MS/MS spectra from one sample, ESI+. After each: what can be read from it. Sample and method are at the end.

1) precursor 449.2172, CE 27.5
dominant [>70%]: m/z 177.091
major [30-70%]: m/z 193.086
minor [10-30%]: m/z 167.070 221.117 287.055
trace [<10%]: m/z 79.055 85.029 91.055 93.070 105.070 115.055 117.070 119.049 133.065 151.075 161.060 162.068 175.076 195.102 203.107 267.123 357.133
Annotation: Ion formula C24H33O8+; adduct and structure open. Confidence 0.96.
Assigned peaks: m/z 267.123 C14H19O5+ (loss of C10H14O3); m/z 221.117 C13H17O3+; m/z 195.102 C11H15O3+; m/z 193.086 C11H13O3+; m/z 177.091 C11H13O2+; m/z 167.070 C9H11O3+; m/z 161.060 C10H9O2+; m/z 151.075 C9H11O2+; m/z 133.065 C9H9O+; m/z 105.070 C8H9+

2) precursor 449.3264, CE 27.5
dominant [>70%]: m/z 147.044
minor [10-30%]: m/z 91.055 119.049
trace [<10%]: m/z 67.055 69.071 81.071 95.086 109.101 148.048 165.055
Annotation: Ion formula C27H45O5+; adduct and structure open. Confidence 0.98.
Assigned peaks: m/z 147.044 C9H7O2+; m/z 119.049 C8H7O+; m/z 91.055 C7H7+

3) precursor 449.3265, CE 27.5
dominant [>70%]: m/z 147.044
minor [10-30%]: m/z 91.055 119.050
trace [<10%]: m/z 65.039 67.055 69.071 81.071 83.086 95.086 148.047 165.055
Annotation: Ion formula C27H45O5+; adduct and structure open. Confidence 0.98.
Assigned peaks: m/z 147.044 C9H7O2+; m/z 119.050 C8H7O+; m/z 91.055 C7H7+

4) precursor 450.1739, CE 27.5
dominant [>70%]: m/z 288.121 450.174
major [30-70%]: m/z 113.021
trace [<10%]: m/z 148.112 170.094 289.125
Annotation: Ion C20H29NNaO9+, likely [M+Na]+ of C20H29NO9; structure open. Confidence 0.95.
Assigned peaks: m/z 450.174 C20H29NNaO9+ precursor; m/z 288.121 C14H19NNaO4+ (loss of C6H10O5); m/z 170.094 C10H13NNa+; m/z 113.021 C3H6NaO3+

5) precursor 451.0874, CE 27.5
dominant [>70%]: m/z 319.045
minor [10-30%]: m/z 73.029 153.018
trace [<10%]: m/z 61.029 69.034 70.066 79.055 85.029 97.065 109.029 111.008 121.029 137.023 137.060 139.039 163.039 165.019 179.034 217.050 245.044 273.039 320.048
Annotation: Neutral formula C20H18O12 ([M+H]+); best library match Myricetin-3-O-xyloside, SMILES O=c1c(OC2OCC(O)C(O)C2O)c(-c2cc(O)c(O)c(O)c2)oc2cc(O)cc(O)c12. Stereochemistry is not determined. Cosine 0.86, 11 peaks.
Assigned peaks: m/z 319.045 C15H11O8+ (loss of C5H8O4); m/z 273.039 C14H9O6+ (loss of C6H10O6); m/z 245.044 C13H9O5+; m/z 217.050 C12H9O4+; m/z 179.034 C9H7O4+; m/z 165.019 C8H5O4+; m/z 153.018 C7H5O4+; m/z 137.023 C7H5O3+; m/z 111.008 C5H3O3+; m/z 73.029 C3H5O2+

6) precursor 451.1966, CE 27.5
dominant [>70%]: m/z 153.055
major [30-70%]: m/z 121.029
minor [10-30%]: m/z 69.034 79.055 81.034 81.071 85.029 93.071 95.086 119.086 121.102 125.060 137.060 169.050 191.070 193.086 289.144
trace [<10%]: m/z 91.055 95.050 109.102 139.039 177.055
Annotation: Ion formula C23H31O9+; adduct and structure open. Confidence 0.94.
Assigned peaks: m/z 289.144 C17H21O4+ (loss of C6H10O5); m/z 193.086 C11H13O3+; m/z 191.070 C11H11O3+; m/z 177.055 C10H9O3+; m/z 169.050 C8H9O4+; m/z 153.055 C8H9O3+; m/z 139.039 C7H7O3+; m/z 137.060 C8H9O2+; m/z 125.060 C7H9O2+; m/z 121.102 C9H13+; m/z 121.029 C7H5O2+; m/z 119.086 C9H11+; m/z 109.102 C8H13+; m/z 95.086 C7H11+; m/z 95.050 C6H7O+; m/z 93.071 C7H9+; m/z 91.055 C7H7+; m/z 85.029 C4H5O2+; m/z 81.071 C6H9+; m/z 81.034 C5H5O+; m/z 79.055 C6H7+; m/z 69.034 C4H5O+

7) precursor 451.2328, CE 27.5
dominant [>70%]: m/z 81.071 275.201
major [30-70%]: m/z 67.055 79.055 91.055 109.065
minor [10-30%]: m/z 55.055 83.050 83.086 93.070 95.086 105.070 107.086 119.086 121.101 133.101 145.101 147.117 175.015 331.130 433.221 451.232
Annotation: Ion formula C24H35O8+; adduct and structure open. Confidence 0.97.
Assigned peaks: m/z 451.232 C24H35O8+ precursor; m/z 275.201 C18H27O2+ (loss of C6H8O6); m/z 147.117 C11H15+; m/z 145.101 C11H13+; m/z 133.101 C10H13+; m/z 121.101 C9H13+; m/z 119.086 C9H11+; m/z 109.065 C7H9O+; m/z 107.086 C8H11+; m/z 105.070 C8H9+; m/z 95.086 C7H11+; m/z 93.070 C7H9+; m/z 91.055 C7H7+; m/z 83.086 C6H11+; m/z 83.050 C5H7O+; m/z 81.071 C6H9+; m/z 79.055 C6H7+; m/z 67.055 C5H7+; m/z 55.055 C4H7+

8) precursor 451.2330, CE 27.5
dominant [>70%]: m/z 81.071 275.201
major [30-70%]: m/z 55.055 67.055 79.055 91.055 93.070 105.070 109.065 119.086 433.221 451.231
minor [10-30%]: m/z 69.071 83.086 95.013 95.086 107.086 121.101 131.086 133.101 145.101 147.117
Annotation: Ion formula C24H35O8+; adduct and structure open. Confidence 0.97.
Assigned peaks: m/z 451.231 C24H35O8+ precursor; m/z 275.201 C18H27O2+ (loss of C6H8O6); m/z 147.117 C11H15+; m/z 145.101 C11H13+; m/z 133.101 C10H13+; m/z 131.086 C10H11+; m/z 121.101 C9H13+; m/z 119.086 C9H11+; m/z 109.065 C7H9O+; m/z 107.086 C8H11+; m/z 105.070 C8H9+; m/z 95.086 C7H11+; m/z 95.013 C5H3O2+; m/z 93.070 C7H9+; m/z 91.055 C7H7+; m/z 83.086 C6H11+; m/z 81.071 C6H9+; m/z 79.055 C6H7+; m/z 69.071 C5H9+; m/z 67.055 C5H7+; m/z 55.055 C4H7+

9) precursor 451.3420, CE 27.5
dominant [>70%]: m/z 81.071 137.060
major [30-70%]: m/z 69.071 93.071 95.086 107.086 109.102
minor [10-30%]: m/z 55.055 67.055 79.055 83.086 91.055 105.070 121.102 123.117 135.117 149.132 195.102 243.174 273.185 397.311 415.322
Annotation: Ion formula C27H47O5+; adduct and structure open. Confidence 0.98.
Assigned peaks: m/z 415.322 C27H43O3+ (loss of 2 H2O); m/z 397.311 C27H41O2+ (loss of 3 H2O); m/z 195.102 C11H15O3+; m/z 149.132 C11H17+; m/z 137.060 C8H9O2+; m/z 135.117 C10H15+; m/z 123.117 C9H15+; m/z 121.102 C9H13+; m/z 109.102 C8H13+; m/z 107.086 C8H11+; m/z 105.070 C8H9+; m/z 95.086 C7H11+; m/z 93.071 C7H9+; m/z 91.055 C7H7+; m/z 83.086 C6H11+; m/z 81.071 C6H9+; m/z 79.055 C6H7+; m/z 69.071 C5H9+; m/z 67.055 C5H7+; m/z 55.055 C4H7+

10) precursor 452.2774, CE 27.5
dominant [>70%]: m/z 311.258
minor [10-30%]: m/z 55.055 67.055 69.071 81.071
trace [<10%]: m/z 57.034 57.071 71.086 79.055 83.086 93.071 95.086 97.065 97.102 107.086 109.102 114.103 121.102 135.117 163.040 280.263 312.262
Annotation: Lipid: LPE 16:1 (C21H42NO7P, [M+H]+).
Assigned peaks: m/z 311.258 C19H35O3+ (loss of C2H8NO4P); m/z 135.117 C10H15+; m/z 121.102 C9H13+; m/z 109.102 C8H13+; m/z 107.086 C8H11+; m/z 97.102 C7H13+; m/z 95.086 C7H11+; m/z 93.071 C7H9+; m/z 83.086 C6H11+; m/z 81.071 C6H9+; m/z 79.055 C6H7+; m/z 69.071 C5H9+; m/z 67.055 C5H7+; m/z 57.071 C4H9+; m/z 57.034 C3H5O+; m/z 55.055 C4H7+

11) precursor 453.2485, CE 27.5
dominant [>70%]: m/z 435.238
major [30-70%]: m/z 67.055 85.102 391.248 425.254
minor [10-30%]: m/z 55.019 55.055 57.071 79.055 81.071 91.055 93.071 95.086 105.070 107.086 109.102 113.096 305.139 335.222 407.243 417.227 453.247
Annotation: Ion formula C24H37O8+; adduct and structure open. Confidence 0.99.
Assigned peaks: m/z 453.247 C24H37O8+ precursor; m/z 435.238 C24H35O7+ (loss of H2O); m/z 425.254 C23H37O7+ (loss of CO); m/z 417.227 C24H33O6+ (loss of 2 H2O); m/z 407.243 C23H35O6+ (loss of CH2O2); m/z 391.248 C23H35O5+ (loss of CH2O3); m/z 335.222 C20H31O4+ (loss of C4H6O4); m/z 305.139 C17H21O5+ (loss of C7H16O3); m/z 113.096 C7H13O+; m/z 109.102 C8H13+; m/z 107.086 C8H11+; m/z 105.070 C8H9+; m/z 95.086 C7H11+; m/z 93.071 C7H9+; m/z 91.055 C7H7+; m/z 85.102 C6H13+; m/z 81.071 C6H9+; m/z 79.055 C6H7+; m/z 67.055 C5H7+; m/z 57.071 C4H9+; m/z 55.055 C4H7+; m/z 55.019 C3H3O+

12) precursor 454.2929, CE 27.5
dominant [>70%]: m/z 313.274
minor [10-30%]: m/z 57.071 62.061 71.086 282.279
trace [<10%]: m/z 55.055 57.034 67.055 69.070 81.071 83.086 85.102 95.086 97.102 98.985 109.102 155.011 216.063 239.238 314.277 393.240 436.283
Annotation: Fragments are those of a lysophosphatidylethanolamine. Mass fits LPE 16:0, C21H44NO7P, as [M+H]+.
Assigned peaks: m/z 436.283 C21H43NO6P+ (loss of H2O); m/z 393.240 C19H38O6P+ (loss of C2H7NO); m/z 313.274 C19H37O3+ (loss of C2H8NO4P); m/z 282.279 C18H36NO+ (loss of C3H9O6P); m/z 155.011 C3H8O5P+; m/z 109.102 C8H13+; m/z 98.985 H4O4P+; m/z 95.086 C7H11+; m/z 85.102 C6H13+; m/z 81.071 C6H9+; m/z 71.086 C5H11+; m/z 67.055 C5H7+; m/z 62.061 C2H8NO+; m/z 57.071 C4H9+

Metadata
Source given for the study: Macadamia ternifolia
Mass spectrometer: Q Exactive
Data set: Reference metabolome of Macadamia ternifolia, several tissues, redundant spectra removed
